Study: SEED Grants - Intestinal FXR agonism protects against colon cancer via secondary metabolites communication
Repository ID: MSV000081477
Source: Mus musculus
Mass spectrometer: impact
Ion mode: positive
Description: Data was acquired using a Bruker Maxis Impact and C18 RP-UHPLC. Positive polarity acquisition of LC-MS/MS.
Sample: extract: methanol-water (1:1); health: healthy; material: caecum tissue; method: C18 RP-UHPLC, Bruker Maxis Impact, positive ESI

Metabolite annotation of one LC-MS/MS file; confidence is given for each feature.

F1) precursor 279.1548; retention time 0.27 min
84.0818:0.587|87.0333:0.169|97.0285:0.171 C5H5O2+|98.0616:0.136|114.0533:0.250|124.0744:0.126|126.0554:0.220 C6H8NO2+|128.0710:0.546 C6H10NO2+|130.0518:0.203 C8H6N2+•|130.0850:0.433|131.0563:0.228|134.0613:0.180|142.0865:0.184 C7H12NO2+|150.0903:0.172 C9H12NO+|152.0707:0.185 C8H10NO2+|154.0858:0.129 C8H12NO2+|156.1022:0.193 C8H14NO2+|162.0537:0.185|164.1063:0.318 C10H14NO+|172.0964:0.130 C8H14NO3+|180.0649:0.524 C9H10NO3+|180.1008:0.565 C10H14NO2+|182.1146:0.233|196.0948:0.228|198.0775:0.230|198.1120:0.765 C10H16NO3+|200.1273:0.198 C10H18NO3+|208.0958:0.152 C11H14NO3+|214.1055:0.169|216.0868:0.348 C9H14NO5+|216.1221:1.000 C10H18NO4+|225.1210:0.456|226.0699:0.258|226.1098:0.177|244.1175:0.407 C11H18NO5+|262.1282:0.266 C11H20NO6+
ID: Ion C11H23N2O6+, likely [M+H]+ of C11H22N2O6; structure open. Class: Carboxylic acids and derivatives. (p = 0.91).
Candidates for C11H22N2O6 [M+H]+, with the chance of each: NC(CCCCNCC(=O)C(O)C(O)CO)C(=O)O, p=0.35 | NC(CCCCNCC1(O)OCC(O)C1O)C(=O)O, p=0.11 | something else, p=0.54

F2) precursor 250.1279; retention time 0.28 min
87.0337:0.040|114.0912:0.053 C6H12NO+|116.0718:0.048|131.0577:0.127|137.0454:0.063|150.0909:0.048 C9H12NO+|168.1014:0.350 C9H14NO2+|184.0965:0.103 C9H14NO3+|186.1119:1.000 C9H16NO3+|187.1154:0.111|202.1061:0.043|204.1223:0.054 C9H18NO4+|212.0912:0.060|214.1061:0.158|232.1179:0.085 C10H18NO5+
ID: Ion C10H20NO6+, likely [M+H]+ of C10H19NO6; structure open. Class: Carboxylic acids and derivatives. (p = 0.98).
Candidates for C10H19NO6 [M+H]+, with the chance of each: CC(C)C(NCC(=O)C(O)C(O)CO)C(=O)O, p=0.30 | O=C(O)CCCCNCC1(O)OCC(O)C1O, p=0.08 | something else, p=0.62

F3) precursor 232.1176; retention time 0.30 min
84.0806:0.128 C5H10N+|87.0332:0.132|93.0574:0.076|96.0448:0.114 C5H6NO+|99.0465:0.071|102.0563:0.102|108.0445:0.139 C6H6NO+|108.0821:0.096|110.0605:0.136 C6H8NO+|112.0406:0.080|114.0931:0.248|116.0708:1.000 C5H10NO2+|117.0726:0.109|118.0862:0.113 C5H12NO2+|120.0804:0.075 C8H10N+|124.0759:0.215 C7H10NO+|125.0706:0.089|126.0923:0.149|128.0703:0.128 C6H10NO2+|131.0578:0.233|137.0459:0.240|140.0728:0.102|142.0847:0.180|150.0916:0.088 C9H12NO+|153.0644:0.081|156.0647:0.195 C7H10NO3+|168.1037:0.292|169.1038:0.132|170.0876:0.077|183.0769:0.096|185.0966:0.072|186.1131:0.896 C9H16NO3+|187.1141:0.143|188.0899:0.151|214.1083:0.074|216.0900:0.085
ID: Ion formula C10H18NO5+; adduct and structure open. Class: Carboxylic acids and derivatives. (p = 0.99)

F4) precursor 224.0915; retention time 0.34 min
91.0553:0.057|105.0698:0.118 C8H9+|107.0480:0.050|110.0714:0.076|115.0545:0.421 C9H7+|116.0584:0.043|117.0700:0.198 C9H9+|123.0443:0.053 C7H7O2+|132.0807:0.115 C9H10N+|133.0650:0.154 C9H9O+|135.0429:0.081|137.0592:0.066 C8H9O2+|139.0399:0.043|143.0491:0.292 C10H7O+|144.0524:0.045|145.0641:0.217 C10H9O+|146.0636:0.046|147.0433:0.057 C9H7O2+|149.0491:0.051|151.0752:0.127 C9H11O2+|160.0744:0.197|161.0594:1.000 C10H9O2+|162.0623:0.128|163.0672:0.078|176.0707:0.213 C10H10NO2+|178.0853:0.434 C10H12NO2+|179.0887:0.065|180.1011:0.089 C10H14NO2+
ID: Ion C11H14NO4+, likely [M+H]+ of C11H13NO4; structure open. (p = 0.98).
Candidates for C11H13NO4 [M+H]+, with the chance of each: CC1(C(=O)O)NCCc2cc(O)c(O)cc21, p=0.33 | CC1NC(C(=O)O)Cc2cc(O)c(O)cc21, p=0.17 | something else, p=0.50

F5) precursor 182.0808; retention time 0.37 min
77.0392:0.066 C6H5+ phenyl|91.0544:1.000 C7H7+ benzyl/tropylium|92.0576:0.088|95.0506:0.300|103.0551:0.046|107.0496:0.257 C7H7O+ hydroxybenzyl|109.0636:0.078|118.0653:0.117|119.0494:0.640 C8H7O+|120.0538:0.104|123.0441:0.400 C7H7O2+|136.0761:0.494 C8H10NO+ tyrosine immonium|137.0785:0.064
ID: Putatively Tyrosine (C9H11NO3, [M+H]+): NC(Cc1ccc(O)cc1)C(=O)O. Class: Carboxylic acids and derivatives.

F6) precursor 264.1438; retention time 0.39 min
86.0972:0.048 C5H12N+|128.1068:0.072 C7H14NO+|131.0576:0.139|132.1015:0.065 C6H14NO2+|182.1169:0.226 C10H16NO2+|200.1277:1.000 C10H18NO3+|201.1306:0.110|228.1231:0.134 C11H18NO4+|246.1333:0.051 C11H20NO5+
ID: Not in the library, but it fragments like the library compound (CC(C)(C)C(N)C(=O)OCC(=O)C(O)C(O)C(O)CO) offset by -30.0106 = -CH2O. That gives C11H21NO6 ([M+H]+). Treat the relationship as a lead only.

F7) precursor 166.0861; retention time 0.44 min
91.0553:0.087|93.0708:0.056 C7H9+ from *Cc1ccccc1|103.0546:0.938 C8H7+|104.0579:0.117|118.0647:0.043|120.0808:1.000 C8H10N+ phenylalanine immonium|121.0840:0.135
ID: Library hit: Phenylalanine; C9H11NO2; [M+H]+; NC(Cc1ccccc1)C(=O)O. Belongs to Organic acids and derivatives / Carboxylic acids and derivatives.

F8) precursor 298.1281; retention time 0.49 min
87.0322:0.050|91.0552:0.081|103.0548:0.132 C8H7+|105.0699:0.122 C8H9+|120.0802:0.382 C8H10N+|121.0848:0.041|130.0646:0.206 C9H8N+|131.0562:0.169|132.0804:0.388 C9H10N+|134.0964:0.075 C9H12N+|144.0806:0.253 C10H10N+|156.0809:0.178 C11H10N+|162.0914:0.142 C10H12NO+|170.0953:0.057|174.0912:0.059 C11H12NO+|198.0910:0.151 C13H12NO+|216.1014:0.215 C13H14NO2+|234.1122:1.000 C13H16NO3+|235.1154:0.151|262.1066:0.264 C14H16NO4+|263.1100:0.042|280.1177:0.108 C14H18NO5+
ID: Ion C14H20NO6+, likely [M+H]+ of C14H19NO6; structure open. Class: Carboxylic acids and derivatives. (p = 0.99).
Candidates for C14H19NO6 [M+H]+, with the chance of each: O=C(O)C(Cc1ccccc1)NCC1(O)OCC(O)C1O, p=0.28 | O=CC(NC(Cc1ccccc1)C(=O)O)C(O)C(O)CO (in silico), p=0.05 | O=C(O)C(Cc1ccccc1)N=CC(O)C(O)C(O)CO (in silico), p=0.03 | something else, p=0.64
